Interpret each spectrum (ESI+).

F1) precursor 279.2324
{55.0548, 6} <C4H7+>
{64.9779, 8}
{67.0547, 69} <C5H7+>
{69.0704, 9} <C5H9+>
{81.0702, 100} <C6H9+>
{82.0734, 6}
{93.0701, 6} <C7H9+>
{95.0858, 97} <C7H11+>
{96.0892, 8}
{107.0859, 10} <C8H11+>
{109.1015, 69} <C8H13+>
{121.1016, 12} <C9H13+>
{123.1172, 34} <C9H15+>
{135.1174, 7} <C10H15+>
{137.1331, 10} <C10H17+>
{147.1172, 6} <C11H15+>
{149.0237, 6}
{279.2324, 34} <C18H31O2+ precursor>
Interpretation: Ion formula C18H31O2+; adduct and structure open. Observed at 5.3 min.

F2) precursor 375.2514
{67.0547, 1} <C5H7+>
{81.0703, 1} <C6H9+>
{95.0857, 1} <C7H11+>
{131.0496, 1} <C9H7O+>
{132.0529, 1}
{153.0528, 1} <C6H10NaO3+>
{165.0916, 1} <C10H13O2+>
{177.0915, 1} <C11H13O2+>
{240.2329, 3}
{276.2330, 1}
{278.2487, 5}
{279.2527, 1}
{315.2300, 11} <C19H32NaO2+ (C2H4O2 lost)>
{316.2332, 2}
{329.1956, 1}
{357.2408, 1} <C21H34NaO3+ (H2O lost)>
{375.2515, 100} <C21H36NaO4+ precursor>
Interpretation: Ion C21H36NaO4+, likely [M+Na]+ of C21H36O4; structure open. Observed at 5.2 min.

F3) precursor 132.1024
{62.9296, 9}
{86.0967, 100} <C5H12N+ (CH2O2 lost)>
{87.1001, 6}
{88.0045, 16}
{89.0022, 11}
{90.9768, 5}
{97.0099, 5}
{115.9644, 5}
{121.9666, 5}
{132.1024, 5} <C6H14NO2+ precursor>
Interpretation: Ion C6H14NO2+, likely [M+H]+ of C6H13NO2; structure open. Class: Carboxylic acids and derivatives. Observed at 6.2 min.
Ranked candidates for C6H13NO2 [M+H]+: 0.39 Leucine, CC(C)CC(N)C(=O)O; 0.13 Isoleucine, CCC(C)C(N)C(=O)O; 0.48 other

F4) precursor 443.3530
{67.0548, 9} <C5H7+>
{81.0703, 15} <C6H9+>
{83.0859, 7} <C6H11+>
{90.9769, 5}
{95.0857, 25} <C7H11+>
{107.0858, 7} <C8H11+>
{109.1017, 11} <C8H13+>
{121.1018, 10} <C9H13+>
{133.1017, 8} <C10H13+>
{135.1173, 7} <C10H15+>
{137.1331, 5} <C10H17+>
{149.0967, 64} <C10H13O+>
{149.1329, 10} <C11H17+>
{150.1000, 7}
{165.0915, 100} <C10H13O2+>
{166.0945, 14}
{189.1281, 6} <C13H17O+>
{375.2521, 11}
Interpretation: Ion formula C29H47O3+; adduct and structure open. Observed at 5.2 min.

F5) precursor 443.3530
{57.0705, 21} <C4H9+>
{69.0703, 13} <C5H9+>
{81.0702, 30} <C6H9+>
{83.0858, 18} <C6H11+>
{95.0858, 39} <C7H11+>
{107.0859, 14} <C8H11+>
{109.1016, 22} <C8H13+>
{123.1172, 16} <C9H15+>
{149.0965, 82} <C10H13O+>
{151.0758, 21} <C9H11O2+>
{163.1483, 33} <C12H19+>
{165.0914, 84} <C10H13O2+>
{175.1489, 15} <C13H19+>
{191.1075, 13} <C12H15O2+>
{199.0736, 20}
{249.1856, 16} <C16H25O2+>
{299.1631, 18}
{443.3529, 100} <C29H47O3+ precursor>
Interpretation: Ion formula C29H47O3+; adduct and structure open. Class: Prenol lipids. Observed at 5.6 min.
Ranked candidates: 0.14 13'-carboxy-alpha-tocopherol, Cc1c(C)c2c(c(C)c1O)CCC(C)(CCCC(C)CCCC(C)CCCC(C)C(=O)O)O2 as [M+H-H2O]+; 0.13 CC(C)=CCCC(C)=CCCC(C)=CCCC(C)(O)CCc1c(C)c(O)c(C)c(C)c1O as [M+H]+; 0.73 other

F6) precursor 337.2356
{57.0704, 2} <C4H9+>
{64.9779, 1}
{67.0546, 2} <C5H7+>
{69.0703, 2} <C5H9+>
{71.0860, 3} <C5H11+>
{81.0702, 1} <C6H9+>
{85.1014, 2} <C6H13+>
{89.0599, 9}
{93.0702, 1} <C7H9+>
{95.0858, 2} <C7H11+>
{133.0865, 3}
{135.1173, 1} <C10H15+>
{195.1236, 2}
{209.1154, 1} <C10H18NaO3+>
{223.1311, 5} <C11H20NaO3+>
{296.1513, 2}
{321.2641, 4}
{337.2357, 100} <C18H34NaO4+ precursor>
Interpretation: Ion C18H34NaO4+, likely [M+Na]+ of C18H34O4; structure open. Another ion of the same compound would help confirm this. Observed at 5.1 min.

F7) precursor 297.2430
{67.0547, 41} <C5H7+>
{69.0703, 15} <C5H9+>
{71.0860, 11} <C5H11+>
{81.0702, 81} <C6H9+>
{83.0858, 16} <C6H11+>
{93.0701, 12} <C7H9+>
{95.0858, 100} <C7H11+>
{96.0891, 8}
{99.0807, 9} <C6H11O+>
{107.0859, 11} <C8H11+>
{109.1016, 54} <C8H13+>
{121.1016, 14} <C9H13+>
{123.1173, 20} <C9H15+>
{135.1173, 10} <C10H15+>
{149.1329, 9} <C11H17+>
{261.2219, 16} <C18H29O+ (2 H2O lost)>
{279.2325, 54} <C18H31O2+ (H2O lost)>
{280.2359, 14}
Interpretation: Ion formula C18H33O3+; adduct and structure open. Observed at 5.7 min.

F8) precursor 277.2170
{67.0548, 57} <C5H7+>
{69.0704, 34} <C5H9+>
{79.0546, 39} <C6H7+>
{81.0338, 28} <C5H5O+>
{81.0702, 68} <C6H9+>
{93.0701, 60} <C7H9+>
{95.0494, 34} <C6H7O+>
{95.0858, 39} <C7H11+>
{105.0703, 24} <C8H9+>
{107.0859, 46} <C8H11+>
{109.1016, 36} <C8H13+>
{121.1016, 28} <C9H13+>
{133.1017, 29} <C10H13+>
{135.1175, 32} <C10H15+>
{151.1122, 37} <C10H15O+>
{157.0499, 27}
{161.1330, 25} <C12H17+>
{277.2168, 100} <C18H29O2+ precursor>
Interpretation: Ion formula C18H29O2+; adduct and structure open. Observed at 5.6 min.

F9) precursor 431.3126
{60.0450, 17} <C2H6NO+>
{69.0704, 6} <C5H9+>
{89.0599, 11}
{90.9769, 35}
{106.0502, 56} <C3H8NO3+>
{116.0346, 13} <C4H6NO3+>
{133.0865, 7}
{145.0613, 100} <C5H9N2O3+>
{146.0646, 6}
{158.9645, 22}
{163.0716, 9} <C5H11N2O4+>
{226.9519, 22}
{273.2225, 7} <C19H29O+>
{280.2642, 19} <C18H34NO+>
{298.2747, 21} <C18H36NO2+>
{326.2697, 27} <C19H36NO3+>
{395.2917, 10} <C22H39N2O4+ (2 H2O lost)>
{413.3021, 24} <C22H41N2O5+ (H2O lost)>
Interpretation: Ion C22H43N2O6+, likely [M+H]+ of C22H42N2O6; structure open. Observed at 5.3 min.
Ranked candidates for C22H42N2O6 [M+H]+: 0.30 N-3-hydroxy-13-methyl-hexadecanoyl glycyl-serine, CC(C)CCCCCCCCCCCC(O)CC(=O)NCC(=O)NC(CO)C(=O)O; 0.03 CCCCCCCCCCCCCCC(O)CC(=O)NCC(=O)NC(CO)C(=O)O (in silico); 0.03 CCCC(C)CCCCCCCCCC(O)CC(=O)NCC(=O)NC(CO)C(=O)O; 0.64 other

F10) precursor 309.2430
{67.0548, 41} <C5H7+>
{71.0495, 49} <C4H7O+>
{79.0546, 41} <C6H7+>
{81.0702, 74} <C6H9+>
{93.0701, 51} <C7H9+>
{95.0858, 74} <C7H11+>
{105.0703, 27} <C8H9+>
{107.0859, 49} <C8H11+>
{109.1015, 38} <C8H13+>
{121.1015, 55} <C9H13+>
{133.1018, 36} <C10H13+>
{135.1174, 38} <C10H15+>
{149.1329, 28} <C11H17+>
{173.1329, 44}
{207.1749, 27} <C14H23O+>
{259.2062, 35} <C18H27O+ (CH6O2 lost)>
{277.2170, 100} <C18H29O2+ (CH4O lost)>
{278.2485, 33}
Interpretation: Ion formula C19H33O3+; adduct and structure open. Observed at 6.2 min.

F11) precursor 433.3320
{85.0650, 7} <C5H9O+>
{107.0858, 4} <C8H11+>
{113.0600, 5}
{147.1174, 7} <C11H15+>
{159.1172, 5} <C12H15+>
{161.1328, 29} <C12H17+>
{255.2112, 30} <C19H27+>
{256.2146, 5}
{273.2218, 100} <C19H29O+>
{274.2252, 21}
{357.2798, 7}
{415.3214, 22}
{416.3253, 6}
{433.3315, 10} <C27H45O4+ precursor>
Interpretation: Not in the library, but it fragments like Tigogenin (CC1CCC2(OC1)OC1CC3C4CCC5CC(O)CCC5(C)C4CCC3(C)C1C2C) offset by +15.9949 = +O. So [M+H]+ of C27H44O4. The formula is firmer than the structure. Observed at 5.7 min.

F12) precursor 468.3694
{81.0701, 24} <C6H9+>
{95.0858, 23} <C7H11+>
{107.0858, 13} <C8H11+>
{109.1016, 17} <C8H13+>
{121.1019, 20} <C9H13+>
{133.1019, 12} <C10H13+>
{135.1174, 22} <C10H15+>
{161.1329, 12} <C12H17+>
{163.1485, 12} <C12H19+>
{175.1488, 17} <C13H19+>
{177.0917, 16} <C11H13O2+>
{189.1647, 12} <C14H21+>
{191.1075, 12} <C12H15O2+>
{191.1804, 13} <C14H23+>
{215.1799, 17} <C16H23+>
{233.1540, 12} <C15H21O2+>
{415.3218, 100} <C27H43O3+ (2 H2O + NH3 lost)>
{416.3250, 37}
Interpretation: Ion C27H50NO5+, likely [M+NH4]+ of C27H46O5; structure open. Class: Steroids and steroid derivatives. Observed at 5.2 min.

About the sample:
Sample origin: Homo sapiens
Acquired on: Q Exactive
Treatment: vegan diet
Material form: lyophilized
Method: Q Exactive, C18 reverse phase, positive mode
Extract: methanol-water (1:1)
Material: feces
Study: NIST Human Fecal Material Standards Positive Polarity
